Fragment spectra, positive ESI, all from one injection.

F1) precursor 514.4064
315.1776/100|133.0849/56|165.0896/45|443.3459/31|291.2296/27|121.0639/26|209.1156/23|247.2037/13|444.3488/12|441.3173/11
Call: Ion C29H56NO6+, likely [M+NH4]+ of C29H52O6; structure open. Elutes at 21.0 min.
Peaks: 441.3173: C25H45O6+; 315.1776: C16H27O6+; 247.2037: C17H27O+; 209.1156: C12H17O3+; 165.0896: C10H13O2+; 121.0639: C8H9O+

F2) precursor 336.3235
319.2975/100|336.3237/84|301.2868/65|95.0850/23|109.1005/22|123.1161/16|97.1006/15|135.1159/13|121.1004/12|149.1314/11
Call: Composition C22H42NO+; not identified further. Elutes at 21.1 min.
Peaks: 336.3237: C22H42NO+ (precursor); 319.2975: C22H39O+; 301.2868: C22H37+; 149.1314: C11H17+; 135.1159: C10H15+; 123.1161: C9H15+; 121.1004: C9H13+; 109.1005: C8H13+; 97.1006: C7H13+; 95.0850: C7H11+

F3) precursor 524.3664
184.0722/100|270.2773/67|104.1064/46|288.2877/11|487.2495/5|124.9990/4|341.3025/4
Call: LPC 18:0, C26H54NO7P, [M+H]+; lysophosphatidylcholine by its class-specific fragments. Elutes at 21.3 min.
Peaks: 341.3025: C21H41O3+; 288.2877: C17H38NO2+; 270.2773: C17H36NO+; 184.0722: C5H15NO4P+; 124.9990: C2H6O4P+; 104.1064: C5H14NO+

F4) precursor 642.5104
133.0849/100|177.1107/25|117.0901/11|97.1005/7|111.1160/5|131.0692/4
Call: Ion C33H72NO10+, likely [M+NH4]+ of C33H68O10; structure open. Likely class: Organooxygen compounds. Elutes at 21.5 min.
Peaks: 177.1107: C8H17O4+; 133.0849: C6H13O3+; 131.0692: C6H11O3+; 117.0901: C6H13O2+; 111.1160: C8H15+; 97.1005: C7H13+
Chance of each structure for C33H68O10 [M+NH4]+: CCCCCCCCCCCCCCCOCCOCCOCCOCCOCCOCCOCCOCCOCCO, p=0.30; CCCCCCCCC(C)CCCCCOCCOCCOCCOCCOCCOCCOCCOCCOCCO (in silico), p=0.03; not listed, p=0.67

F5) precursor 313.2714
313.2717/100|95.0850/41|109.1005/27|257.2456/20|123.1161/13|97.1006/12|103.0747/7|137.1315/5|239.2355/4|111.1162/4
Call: Composition C19H37O3+; not identified further. Likely class: Glycerolipids. Elutes at 21.7 min.
Peaks: 313.2717: C19H37O3+ (precursor); 257.2456: C16H33O2+; 239.2355: C16H31O+; 137.1315: C10H17+; 123.1161: C9H15+; 111.1162: C8H15+; 109.1005: C8H13+; 103.0747: C5H11O2+; 97.1006: C7H13+; 95.0850: C7H11+

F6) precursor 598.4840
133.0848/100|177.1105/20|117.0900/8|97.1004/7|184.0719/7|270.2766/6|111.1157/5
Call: Ion C31H68NO9+, likely [M+NH4]+ of C31H64O9; structure open. Likely class: Organooxygen compounds. Elutes at 21.9 min.
Peaks: 270.2766: C17H36NO+; 117.0900: C6H13O2+; 111.1157: C8H15+; 97.1004: C7H13+
Chance of each structure for C31H64O9 [M+NH4]+: CCCCCCCCCCCCCCCOCCOCCOCCOCCOCCOCCOCCOCCO, p=0.48; CC(C)CCCC(C)CCCC(C)CCOCCOCCOCCOCCOCCOCCOCCOCCO, p=0.07; not listed, p=0.45

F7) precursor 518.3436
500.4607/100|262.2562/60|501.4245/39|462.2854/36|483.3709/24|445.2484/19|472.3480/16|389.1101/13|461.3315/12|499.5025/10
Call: Unknown. Elutes at 22.1 min.

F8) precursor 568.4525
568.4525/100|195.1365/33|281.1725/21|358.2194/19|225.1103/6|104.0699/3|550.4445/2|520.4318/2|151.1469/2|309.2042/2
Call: Tentative composition C33H62NO6+. Elutes at 22.1 min.
Peaks: 568.4525: C33H62NO6+ (precursor); 550.4445: C33H60NO5+; 520.4318: C32H58NO4+; 358.2194: C18H32NO6+; 309.2042: C18H29O4+; 281.1725: C16H25O4+; 225.1103: C12H17O4+; 195.1365: C12H19O2+; 151.1469: C11H19+; 104.0699: C4H10NO2+

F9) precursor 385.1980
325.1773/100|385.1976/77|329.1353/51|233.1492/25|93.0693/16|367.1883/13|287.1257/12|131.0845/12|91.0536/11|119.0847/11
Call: Composition C23H29O5+; not identified further. Elutes at 22.5 min.
Peaks: 385.1976: C23H29O5+ (precursor); 367.1883: C23H27O4+; 329.1353: C19H21O5+; 325.1773: C21H25O3+; 287.1257: C17H19O4+; 131.0845: C10H11+; 119.0847: C9H11+; 93.0693: C7H9+; 91.0536: C7H7+

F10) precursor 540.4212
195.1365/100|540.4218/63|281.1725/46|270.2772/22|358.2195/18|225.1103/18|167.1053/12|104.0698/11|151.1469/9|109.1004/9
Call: Tentative composition C31H58NO6+. Elutes at 22.7 min.
Peaks: 540.4218: C31H58NO6+ (precursor); 358.2195: C18H32NO6+; 281.1725: C16H25O4+; 270.2772: C17H36NO+; 225.1103: C12H17O4+; 195.1365: C12H19O2+; 167.1053: C10H15O2+; 151.1469: C11H19+; 109.1004: C8H13+; 104.0698: C4H10NO2+

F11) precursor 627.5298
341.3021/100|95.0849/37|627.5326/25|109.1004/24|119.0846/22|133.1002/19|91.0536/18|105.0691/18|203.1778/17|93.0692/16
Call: Composition C41H71O4+; not identified further. Likely class: Glycerolipids. Elutes at 22.8 min.
Peaks: 627.5326: C41H71O4+ (precursor); 341.3021: C21H41O3+; 203.1778: C15H23+; 133.1002: C10H13+; 119.0846: C9H11+; 109.1004: C8H13+; 105.0691: C8H9+; 95.0849: C7H11+; 93.0692: C7H9+; 91.0536: C7H7+

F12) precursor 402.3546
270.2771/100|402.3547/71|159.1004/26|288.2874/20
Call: Tentative composition C23H48NO4+. Elutes at 22.9 min.
Peaks: 402.3547: C23H48NO4+ (precursor); 288.2874: C17H38NO2+; 270.2771: C17H36NO+; 159.1004: C8H15O3+

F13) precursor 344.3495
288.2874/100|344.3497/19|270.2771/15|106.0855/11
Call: Composition C21H46NO2+; not identified further. Elutes at 23.1 min.
Peaks: 344.3497: C21H46NO2+ (precursor); 288.2874: C17H38NO2+; 270.2771: C17H36NO+

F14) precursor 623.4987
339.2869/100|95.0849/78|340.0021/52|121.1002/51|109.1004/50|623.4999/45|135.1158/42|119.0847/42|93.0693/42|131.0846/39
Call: Ion C41H67O4+, likely [M+H-H2O]+ of C41H68O5; structure open. Likely class: Glycerolipids. Elutes at 23.4 min.
Peaks: 623.4999: C41H67O4+ (precursor); 339.2869: C21H39O3+; 135.1158: C10H15+; 131.0846: C10H11+; 121.1002: C9H13+; 119.0847: C9H11+; 109.1004: C8H13+; 95.0849: C7H11+; 93.0693: C7H9+

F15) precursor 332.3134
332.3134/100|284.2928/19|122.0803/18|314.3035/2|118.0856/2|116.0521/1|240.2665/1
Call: Tentative composition C19H42NO3+. Elutes at 23.5 min.
Peaks: 332.3134: C19H42NO3+ (precursor); 314.3035: C19H40NO2+; 284.2928: C18H38NO+; 240.2665: C16H34N+; 122.0803: C4H12NO3+; 118.0856: C5H12NO2+

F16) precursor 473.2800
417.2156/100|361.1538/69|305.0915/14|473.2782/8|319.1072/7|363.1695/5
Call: Ion C28H42O4P+, likely [M+H]+ of C28H41O4P; structure open. Likely class: Organic phosphoric acids and derivatives. Elutes at 23.8 min.
Peaks: 473.2782: C28H42O4P+ (precursor); 417.2156: C24H34O4P+; 363.1695: C20H28O4P+; 361.1538: C20H26O4P+; 319.1072: C17H20O4P+; 305.0915: C16H18O4P+
Chance of each structure for C28H41O4P [M+H]+: CC(C)(C)c1cc2c(c(C(C)(C)C)c1)OP(=O)(O)Oc1c-2cc(C(C)(C)C)cc1C(C)(C)C, p=0.49; CCCc1cc2c(c(C(C)(C)C)c1)OP(=O)(O)Oc1c(cc(CCC)cc1C(C)(C)C)CC2, p=0.03; not listed, p=0.48

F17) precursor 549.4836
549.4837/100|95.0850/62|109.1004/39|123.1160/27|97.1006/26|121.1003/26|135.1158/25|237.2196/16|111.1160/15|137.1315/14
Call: Composition C35H65O4+; not identified further. Likely class: Glycerolipids. Elutes at 23.8 min.
Peaks: 549.4837: C35H65O4+ (precursor); 237.2196: C16H29O+; 137.1315: C10H17+; 135.1158: C10H15+; 123.1160: C9H15+; 121.1003: C9H13+; 111.1160: C8H15+; 109.1004: C8H13+; 97.1006: C7H13+; 95.0850: C7H11+

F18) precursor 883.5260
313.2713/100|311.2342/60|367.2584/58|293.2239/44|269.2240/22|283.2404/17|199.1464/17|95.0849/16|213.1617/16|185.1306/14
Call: Lipid PI 38:6 (C47H79O13P, [M+H]+); chains and positions are not fixed. Elutes at 23.9 min.
Peaks: 367.2584: C18H40O5P+; 313.2713: C19H37O3+; 311.2342: C22H31O+; 293.2239: C22H29+; 283.2404: C21H31+; 269.2240: C20H29+; 213.1617: C16H21+; 199.1464: C15H19+; 185.1306: C14H17+; 95.0849: C7H11+

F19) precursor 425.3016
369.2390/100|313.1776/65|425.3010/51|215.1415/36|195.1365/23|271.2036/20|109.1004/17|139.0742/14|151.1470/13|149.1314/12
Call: Composition C28H41O3+; not identified further. Elutes at 23.9 min.
Peaks: 425.3010: C28H41O3+ (precursor); 369.2390: C24H33O3+; 313.1776: C20H25O3+; 271.2036: C19H27O+; 215.1415: C15H19O+; 195.1365: C12H19O2+; 151.1470: C11H19+; 149.1314: C11H17+; 139.0742: C8H11O2+; 109.1004: C8H13+

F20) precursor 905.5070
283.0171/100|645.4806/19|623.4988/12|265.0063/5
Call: Lipid PI 38:6 (C47H79O13P, [M+Na]+); chains and positions are not fixed. Elutes at 24.0 min.
Peaks: 283.0171: C6H13NaO9P+; 265.0063: C6H11NaO8P+

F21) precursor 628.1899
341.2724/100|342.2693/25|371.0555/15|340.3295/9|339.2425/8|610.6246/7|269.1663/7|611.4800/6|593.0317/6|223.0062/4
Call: No confident match or formula. Elutes at 24.2 min.

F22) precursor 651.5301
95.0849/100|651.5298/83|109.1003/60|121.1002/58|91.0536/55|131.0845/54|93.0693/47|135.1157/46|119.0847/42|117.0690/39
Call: Ion C43H71O4+, likely [M+H-H2O]+ of C43H72O5; structure open. Likely class: Glycerolipids. Elutes at 24.7 min.
Peaks: 651.5298: C43H71O4+ (precursor); 135.1157: C10H15+; 131.0845: C10H11+; 121.1002: C9H13+; 119.0847: C9H11+; 117.0690: C9H9+; 109.1003: C8H13+; 95.0849: C7H11+; 93.0693: C7H9+; 91.0536: C7H7+

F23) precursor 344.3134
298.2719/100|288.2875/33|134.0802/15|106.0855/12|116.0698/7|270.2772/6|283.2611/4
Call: Ion C20H42NO3+, likely [M+H]+ of C20H41NO3; structure open. Elutes at 24.7 min.
Peaks: 298.2719: C18H36NO2+; 288.2875: C17H38NO2+; 283.2611: C18H35O2+; 270.2772: C17H36NO+; 134.0802: C5H12NO3+; 116.0698: C5H10NO2+; 106.0855: C4H12NO2+
Chance of each structure for C20H41NO3 [M+H]+: CCCCCCCCCCCCCCCCNC(C(=O)O)C(C)O, p=0.17; not listed, p=0.83

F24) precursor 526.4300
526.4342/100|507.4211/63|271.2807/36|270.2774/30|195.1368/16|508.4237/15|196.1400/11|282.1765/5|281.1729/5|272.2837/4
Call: No confident match or formula. Elutes at 25.2 min.

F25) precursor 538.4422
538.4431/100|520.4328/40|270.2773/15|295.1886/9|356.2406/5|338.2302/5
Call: Tentative composition C32H60NO5+. Elutes at 25.6 min.
Peaks: 538.4431: C32H60NO5+ (precursor); 520.4328: C32H58NO4+; 356.2406: C19H34NO5+; 338.2302: C19H32NO4+; 295.1886: C17H27O4+; 270.2773: C17H36NO+

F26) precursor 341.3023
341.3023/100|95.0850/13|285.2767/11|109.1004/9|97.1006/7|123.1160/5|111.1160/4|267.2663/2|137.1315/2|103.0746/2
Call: Composition C21H41O3+; not identified further. Likely class: Glycerolipids. Elutes at 25.8 min.
Peaks: 341.3023: C21H41O3+ (precursor); 285.2767: C18H37O2+; 267.2663: C18H35O+; 137.1315: C10H17+; 123.1160: C9H15+; 111.1160: C8H15+; 109.1004: C8H13+; 103.0746: C5H11O2+; 97.1006: C7H13+; 95.0850: C7H11+

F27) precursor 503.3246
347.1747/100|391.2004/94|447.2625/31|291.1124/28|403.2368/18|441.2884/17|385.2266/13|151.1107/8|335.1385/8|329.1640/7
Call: Ion C30H48O4P+, likely [M+H]+ of C30H47O4P; structure open. Likely class: Benzene and substituted derivatives. Elutes at 25.8 min.
Peaks: 447.2625: C26H40O4P+; 403.2368: C24H36O3P+; 391.2004: C22H32O4P+; 347.1747: C20H28O3P+; 335.1385: C18H24O4P+; 291.1124: C16H20O3P+; 151.1107: C10H15O+
Chance of each structure for C30H47O4P [M+H]+: bis(2,4-ditert-butylphenyl) 2-hydroxyethyl phosphite, CC(C)(C)c1ccc(OP(OCCO)Oc2ccc(C(C)(C)C)cc2C(C)(C)C)c(C(C)(C)C)c1, p=0.42; not listed, p=0.58

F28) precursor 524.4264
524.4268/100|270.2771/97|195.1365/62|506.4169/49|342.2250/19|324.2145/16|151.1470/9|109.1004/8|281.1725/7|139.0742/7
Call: Tentative composition C31H58NO5+. Elutes at 26.1 min.
Peaks: 524.4268: C31H58NO5+ (precursor); 506.4169: C31H56NO4+; 342.2250: C18H32NO5+; 324.2145: C18H30NO4+; 281.1725: C16H25O4+; 270.2771: C17H36NO+; 195.1365: C12H19O2+; 151.1470: C11H19+; 139.0742: C8H11O2+; 109.1004: C8H13+

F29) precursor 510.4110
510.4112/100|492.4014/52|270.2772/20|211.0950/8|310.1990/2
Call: Composition C30H56NO5+; not identified further. Elutes at 26.2 min.
Peaks: 510.4112: C30H56NO5+ (precursor); 492.4014: C30H54NO4+; 310.1990: C17H28NO4+; 270.2772: C17H36NO+; 211.0950: C11H15O4+

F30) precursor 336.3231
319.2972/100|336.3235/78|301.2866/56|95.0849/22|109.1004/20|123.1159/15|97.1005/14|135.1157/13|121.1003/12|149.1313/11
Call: Composition C22H42NO+; not identified further. Elutes at 26.2 min.
Peaks: 336.3235: C22H42NO+ (precursor); 319.2972: C22H39O+; 301.2866: C22H37+; 149.1313: C11H17+; 135.1157: C10H15+; 123.1159: C9H15+; 121.1003: C9H13+; 109.1004: C8H13+; 97.1005: C7H13+; 95.0849: C7H11+

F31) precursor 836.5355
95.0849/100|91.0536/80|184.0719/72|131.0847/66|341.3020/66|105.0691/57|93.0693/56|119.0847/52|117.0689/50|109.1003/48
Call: Lipid PS 40:6 (C46H78NO10P, [M+H]+); chains and positions are not fixed. Elutes at 26.2 min.
Peaks: 341.3020: C21H41O3+; 184.0719: C5H15NO4P+; 131.0847: C10H11+; 119.0847: C9H11+; 117.0689: C9H9+; 109.1003: C8H13+; 105.0691: C8H9+; 95.0849: C7H11+; 93.0693: C7H9+; 91.0536: C7H7+

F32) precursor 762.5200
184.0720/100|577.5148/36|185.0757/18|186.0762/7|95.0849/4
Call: phosphatidylserine; PS 34:1; C40H76NO10P; [M+H]+. Elutes at 26.3 min.
Peaks: 577.5148: C37H69O4+; 95.0849: C7H11+

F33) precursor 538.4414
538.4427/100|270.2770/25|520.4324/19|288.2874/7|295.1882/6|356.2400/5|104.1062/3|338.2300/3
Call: Tentative composition C32H60NO5+. Elutes at 26.7 min.
Peaks: 538.4427: C32H60NO5+ (precursor); 520.4324: C32H58NO4+; 356.2400: C19H34NO5+; 338.2300: C19H32NO4+; 295.1882: C17H27O4+; 288.2874: C17H38NO2+; 270.2770: C17H36NO+; 104.1062: C5H14NO+

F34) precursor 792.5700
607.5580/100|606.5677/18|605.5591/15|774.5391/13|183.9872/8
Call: PS 36:0, C42H82NO10P, [M+H]+; phosphatidylserine by its class-specific fragments. Elutes at 26.8 min.
Peaks: 605.5591: C36H78O4P+

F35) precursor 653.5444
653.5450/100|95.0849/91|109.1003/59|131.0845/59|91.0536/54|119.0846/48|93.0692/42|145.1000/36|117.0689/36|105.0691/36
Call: Composition C43H73O4+; not identified further. Likely class: Glycerolipids. Elutes at 26.8 min.
Peaks: 653.5450: C43H73O4+ (precursor); 145.1000: C11H13+; 131.0845: C10H11+; 119.0846: C9H11+; 117.0689: C9H9+; 109.1003: C8H13+; 105.0691: C8H9+; 95.0849: C7H11+; 93.0692: C7H9+; 91.0536: C7H7+

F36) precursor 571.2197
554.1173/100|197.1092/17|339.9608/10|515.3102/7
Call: No annotation. Elutes at 26.9 min.

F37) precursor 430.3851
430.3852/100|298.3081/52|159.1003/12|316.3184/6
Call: Tentative composition C25H52NO4+. Elutes at 26.9 min.
Peaks: 430.3852: C25H52NO4+ (precursor); 316.3184: C19H42NO2+; 298.3081: C19H40NO+; 159.1003: C8H15O3+

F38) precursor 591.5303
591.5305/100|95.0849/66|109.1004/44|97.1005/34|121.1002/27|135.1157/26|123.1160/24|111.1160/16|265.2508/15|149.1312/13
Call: Composition C38H71O4+; not identified further. Likely class: Glycerolipids. Elutes at 27.0 min.
Peaks: 591.5305: C38H71O4+ (precursor); 265.2508: C18H33O+; 149.1312: C11H17+; 135.1157: C10H15+; 123.1160: C9H15+; 121.1002: C9H13+; 111.1160: C8H15+; 109.1004: C8H13+; 97.1005: C7H13+; 95.0849: C7H11+

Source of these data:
Source: Homo sapiens
Acquired on: LTQ Orbitrap Velos
Preparation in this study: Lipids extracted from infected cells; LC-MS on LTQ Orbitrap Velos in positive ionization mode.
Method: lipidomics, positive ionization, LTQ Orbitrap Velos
Treatment: icSARS-CoV delta ORF6 mutant infection
Time: 24 h post-infection
Material: cells
Strain: 2B4
Dose: MOI 5
Study: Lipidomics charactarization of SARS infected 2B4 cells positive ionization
Keywords: proteomics
